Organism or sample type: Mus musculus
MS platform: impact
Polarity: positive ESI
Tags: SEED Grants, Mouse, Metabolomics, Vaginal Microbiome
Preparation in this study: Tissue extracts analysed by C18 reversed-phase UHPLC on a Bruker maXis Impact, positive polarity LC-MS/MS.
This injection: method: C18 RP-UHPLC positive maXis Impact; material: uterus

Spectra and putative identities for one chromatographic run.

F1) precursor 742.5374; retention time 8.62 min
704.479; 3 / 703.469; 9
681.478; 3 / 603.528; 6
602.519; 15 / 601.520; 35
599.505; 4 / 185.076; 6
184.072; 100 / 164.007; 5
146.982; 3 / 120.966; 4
Composition C41H77NO8P+; not identified further. Estimated probability 0.99.
Assigned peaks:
- m/z 601.520 C39H69O4+

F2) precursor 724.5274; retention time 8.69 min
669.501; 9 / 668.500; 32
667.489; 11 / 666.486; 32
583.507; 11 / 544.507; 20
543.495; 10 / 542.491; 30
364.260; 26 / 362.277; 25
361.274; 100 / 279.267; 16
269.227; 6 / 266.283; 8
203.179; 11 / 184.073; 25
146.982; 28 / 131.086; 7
Composition C41H75NO7P+; not identified further. Class: Glycerophospholipids. Estimated probability 0.99.
Assigned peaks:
- m/z 131.086 C10H11+
- m/z 203.179 C15H23+
- m/z 269.227 C20H29+
- m/z 361.274 C23H37O3+
- m/z 364.260 C18H39NO4P+
- m/z 583.507 C39H67O3+
- m/z 666.486 C38H69NO6P+
- m/z 668.500 C38H71NO6P+

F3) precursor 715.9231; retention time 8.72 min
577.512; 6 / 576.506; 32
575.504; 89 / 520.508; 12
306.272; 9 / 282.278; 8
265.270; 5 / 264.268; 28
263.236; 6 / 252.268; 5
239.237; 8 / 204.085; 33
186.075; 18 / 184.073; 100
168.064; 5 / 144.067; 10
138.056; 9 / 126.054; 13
No confident match or formula.

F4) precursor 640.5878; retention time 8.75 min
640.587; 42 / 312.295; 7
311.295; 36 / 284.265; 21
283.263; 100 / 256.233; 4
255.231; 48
Ion formula probably C39H78NO5+.
Assigned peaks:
- m/z 255.231 C16H31O2+
- m/z 283.263 C18H35O2+
- m/z 311.295 C20H39O2+
- m/z 640.587 C39H78NO5+ (precursor)

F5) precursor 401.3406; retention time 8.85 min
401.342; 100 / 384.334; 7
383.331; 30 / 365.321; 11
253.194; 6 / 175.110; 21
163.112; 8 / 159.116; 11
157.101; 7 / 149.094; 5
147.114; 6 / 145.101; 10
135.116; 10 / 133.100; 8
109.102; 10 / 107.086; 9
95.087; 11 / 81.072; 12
Composition C27H45O2+; not identified further. Class: Steroids and steroid derivatives. Estimated probability 1.00.
Assigned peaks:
- m/z 107.086 C8H11+
- m/z 135.116 C10H15+
- m/z 145.101 C11H13+
- m/z 157.101 C12H13+
- m/z 159.116 C12H15+
- m/z 163.112 C11H15O+
- m/z 365.321 C27H41+
- m/z 383.331 C27H43O+
- m/z 401.342 C27H45O2+ (precursor)
Ranked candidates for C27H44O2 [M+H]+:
- 7-Oxocholesterol, CC(C)CCCC(C)C1CCC2C3C(=O)C=C4CC(O)CCC4(C)C3CCC12C, p=0.09
- alfacalcidol, C=C1C(=CC=C2CCCC3(C)C2CCC3C(C)CCCC(C)C)CC(O)CC1O, p=0.05
- none of these, p=0.86

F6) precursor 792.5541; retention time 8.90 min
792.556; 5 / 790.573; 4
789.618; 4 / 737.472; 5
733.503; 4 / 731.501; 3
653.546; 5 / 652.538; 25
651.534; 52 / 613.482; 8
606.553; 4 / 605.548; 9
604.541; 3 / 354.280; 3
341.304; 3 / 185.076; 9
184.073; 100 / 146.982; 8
Composition C45H79NO8P+; not identified further. Estimated probability 0.97.
Assigned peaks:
- m/z 605.548 C39H73O4+
- m/z 651.534 C43H71O4+
- m/z 792.556 C45H79NO8P+ (precursor)

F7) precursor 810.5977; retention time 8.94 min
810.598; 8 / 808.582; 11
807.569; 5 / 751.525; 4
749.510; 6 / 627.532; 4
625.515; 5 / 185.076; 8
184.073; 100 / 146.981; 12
C46H85NO8P+; most likely C46H84NO8P as [M+H]+. No structure assigned. Estimated probability 0.93.
Assigned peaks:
- m/z 625.515 C34H74O7P+
- m/z 627.532 C41H71O4+
- m/z 751.525 C43H76O8P+
- m/z 810.598 C46H85NO8P+ (precursor)

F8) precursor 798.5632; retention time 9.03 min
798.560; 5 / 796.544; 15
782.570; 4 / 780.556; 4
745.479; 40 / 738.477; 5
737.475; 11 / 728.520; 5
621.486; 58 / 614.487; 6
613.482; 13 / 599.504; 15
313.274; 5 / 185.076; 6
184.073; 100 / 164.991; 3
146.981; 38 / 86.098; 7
[M+H]+ of PC 36:4;O, C44H80NO9P. Estimated probability 0.91.
Assigned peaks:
- m/z 313.274 C19H37O3+
- m/z 599.504 C39H67O4+
- m/z 728.520 C40H75NO8P+
- m/z 798.560 C44H81NO9P+ (precursor)

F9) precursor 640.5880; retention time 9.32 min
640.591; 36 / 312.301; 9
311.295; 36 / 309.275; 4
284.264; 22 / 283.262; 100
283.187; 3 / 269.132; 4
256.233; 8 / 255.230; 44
Ion formula probably C39H78NO5+.
Assigned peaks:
- m/z 283.262 C18H35O2+
- m/z 311.295 C20H39O2+
- m/z 640.591 C39H78NO5+ (precursor)

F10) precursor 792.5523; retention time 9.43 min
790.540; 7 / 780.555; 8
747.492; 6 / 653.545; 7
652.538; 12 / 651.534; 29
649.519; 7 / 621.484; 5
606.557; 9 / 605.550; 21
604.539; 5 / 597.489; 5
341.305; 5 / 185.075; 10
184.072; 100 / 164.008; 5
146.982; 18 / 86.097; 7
Composition C45H79NO8P+; not identified further. Estimated probability 0.97.
Assigned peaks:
- m/z 86.097 C5H12N+
- m/z 341.305 C21H41O3+
- m/z 597.489 C39H65O4+
- m/z 605.550 C39H73O4+
- m/z 621.484 C34H70O7P+

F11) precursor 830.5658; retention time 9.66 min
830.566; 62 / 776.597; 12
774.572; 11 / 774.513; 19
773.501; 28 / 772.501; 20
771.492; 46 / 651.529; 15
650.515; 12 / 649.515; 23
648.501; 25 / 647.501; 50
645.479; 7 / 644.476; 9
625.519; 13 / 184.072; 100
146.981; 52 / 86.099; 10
Composition C46H82NNaO8P+; not identified further. Estimated probability 0.94.
Assigned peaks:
- m/z 146.981 C2H5NaO4P+
- m/z 644.476 C37H68NNaO4P+
- m/z 771.492 C43H73NaO8P+
- m/z 772.501 C43H74NaO8P+•
- m/z 830.566 C46H82NNaO8P+ (precursor)

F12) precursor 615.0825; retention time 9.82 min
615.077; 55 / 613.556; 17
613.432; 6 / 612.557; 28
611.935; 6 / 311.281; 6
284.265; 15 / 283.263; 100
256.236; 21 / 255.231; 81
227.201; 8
Unknown.

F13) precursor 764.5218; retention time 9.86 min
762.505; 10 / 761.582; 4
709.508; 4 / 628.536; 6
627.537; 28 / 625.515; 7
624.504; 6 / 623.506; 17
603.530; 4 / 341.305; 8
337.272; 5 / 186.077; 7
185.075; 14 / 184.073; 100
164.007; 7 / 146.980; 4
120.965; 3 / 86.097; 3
Composition C43H75NO8P+; not identified further. Estimated probability 0.98.
Assigned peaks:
- m/z 341.305 C21H41O3+
- m/z 623.506 C41H67O4+
- m/z 627.537 C41H71O4+

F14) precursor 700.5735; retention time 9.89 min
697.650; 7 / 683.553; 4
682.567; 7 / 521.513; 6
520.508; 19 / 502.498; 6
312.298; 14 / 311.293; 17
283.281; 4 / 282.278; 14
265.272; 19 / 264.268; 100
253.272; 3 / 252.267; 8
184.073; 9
Fragments are those of a hexosylceramide. Mass fits HexCer 18:1;O2/16:0, C40H77NO8, as [M+H]+. Double-bond positions are not determined.
Assigned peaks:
- m/z 264.268 C18H34N+
- m/z 502.498 C34H64NO+
- m/z 520.508 C34H66NO2+

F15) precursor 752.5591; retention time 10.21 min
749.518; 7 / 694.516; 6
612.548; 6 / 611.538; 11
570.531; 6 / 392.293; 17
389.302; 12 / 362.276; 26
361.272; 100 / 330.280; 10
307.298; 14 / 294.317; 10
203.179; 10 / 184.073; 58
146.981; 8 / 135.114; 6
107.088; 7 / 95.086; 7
Composition C43H79NO7P+; not identified further. Class: Glycerophospholipids. Estimated probability 1.00.
Assigned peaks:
- m/z 95.086 C7H11+
- m/z 203.179 C15H23+
- m/z 294.317 C20H40N+
- m/z 330.280 C22H36NO+
- m/z 361.272 C23H37O3+
- m/z 392.293 C20H43NO4P+
- m/z 611.538 C41H71O3+
- m/z 612.548 C37H75NO3P+
- m/z 694.516 C40H73NO6P+

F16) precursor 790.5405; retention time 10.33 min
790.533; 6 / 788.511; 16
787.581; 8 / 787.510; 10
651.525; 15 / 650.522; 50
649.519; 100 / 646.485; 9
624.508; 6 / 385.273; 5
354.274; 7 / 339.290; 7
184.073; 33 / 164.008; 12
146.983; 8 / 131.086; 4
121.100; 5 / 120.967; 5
Composition C45H77NO8P+; not identified further. Class: Glycerophospholipids. Estimated probability 1.00.
Assigned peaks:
- m/z 131.086 C10H11+
- m/z 339.290 C21H39O3+
- m/z 646.485 C42H64NO4+
- m/z 649.519 C43H69O4+
- m/z 790.533 C45H77NO8P+ (precursor)

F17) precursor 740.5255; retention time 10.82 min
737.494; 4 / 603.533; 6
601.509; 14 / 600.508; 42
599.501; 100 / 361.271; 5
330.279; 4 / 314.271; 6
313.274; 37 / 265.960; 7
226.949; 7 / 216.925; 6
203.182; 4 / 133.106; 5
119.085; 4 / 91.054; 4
Fragments are those of a phosphatidylethanolamine. Mass fits PE 36:4, C41H74NO8P, as [M+H]+.
Assigned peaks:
- m/z 313.274 C19H37O3+
- m/z 314.271 C18H36NO3+
- m/z 330.279 C22H36NO+
- m/z 599.501 C39H67O4+
- m/z 603.533 C39H71O4+

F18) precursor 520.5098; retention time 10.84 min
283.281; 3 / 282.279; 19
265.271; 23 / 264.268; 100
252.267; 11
Lipid: Cer 18:1;O2/16:0 (C34H67NO3, [M+H-H2O]+). Double-bond positions are not determined.
Assigned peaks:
- m/z 264.268 C18H34N+
- m/z 282.279 C18H36NO+

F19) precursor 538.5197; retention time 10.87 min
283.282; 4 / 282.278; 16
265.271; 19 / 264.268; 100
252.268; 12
ceramide; Cer 18:1;O2/16:0; C34H67NO3; [M+H]+.
Assigned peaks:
- m/z 252.268 C17H34N+
- m/z 264.268 C18H34N+
- m/z 282.278 C18H36NO+

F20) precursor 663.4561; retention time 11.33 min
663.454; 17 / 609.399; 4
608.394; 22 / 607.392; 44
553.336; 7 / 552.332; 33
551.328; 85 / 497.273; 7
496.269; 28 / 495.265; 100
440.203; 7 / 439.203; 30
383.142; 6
[M+H]+ of Tris(2,4-di-tert-butylphenyl)phosphate (C42H63O4P); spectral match. CC(C)(C)c1ccc(OP(=O)(Oc2ccc(C(C)(C)C)cc2C(C)(C)C)Oc2ccc(C(C)(C)C)cc2C(C)(C)C)c(C(C)(C)C)c1 No standard was run, so an isomer is possible.
Assigned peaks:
- m/z 383.142 C22H24O4P+
- m/z 439.203 C26H32O4P+
- m/z 495.265 C30H40O4P+
- m/z 551.328 C34H48O4P+
- m/z 607.392 C38H56O4P+
- m/z 663.454 C42H64O4P+ (precursor)

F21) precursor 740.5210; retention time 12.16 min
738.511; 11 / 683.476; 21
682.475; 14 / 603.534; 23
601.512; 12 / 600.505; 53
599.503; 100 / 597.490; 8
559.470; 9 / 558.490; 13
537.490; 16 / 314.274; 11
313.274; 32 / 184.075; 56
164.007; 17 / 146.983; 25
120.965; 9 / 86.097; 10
Composition C41H75NO8P+; not identified further. Estimated probability 0.99.
Assigned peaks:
- m/z 86.097 C5H12N+
- m/z 313.274 C19H37O3+
- m/z 537.490 C34H65O4+
- m/z 558.490 C36H64NO3+
- m/z 559.470 C36H63O4+
- m/z 597.490 C39H65O4+
- m/z 599.503 C39H67O4+
- m/z 603.534 C39H71O4+

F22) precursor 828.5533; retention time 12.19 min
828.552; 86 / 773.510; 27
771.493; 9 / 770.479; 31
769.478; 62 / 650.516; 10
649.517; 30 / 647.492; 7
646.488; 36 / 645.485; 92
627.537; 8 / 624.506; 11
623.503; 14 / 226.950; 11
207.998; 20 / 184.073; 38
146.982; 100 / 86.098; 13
Composition C46H80NNaO8P+; not identified further. Estimated probability 0.98.
Assigned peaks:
- m/z 146.982 C2H5NaO4P+
- m/z 207.998 C3H8NNaO6P+
- m/z 627.537 C41H71O4+
- m/z 650.516 C42H68NO4+
- m/z 769.478 C43H71NaO8P+
- m/z 771.493 C43H73NaO8P+
- m/z 828.552 C46H80NNaO8P+ (precursor)
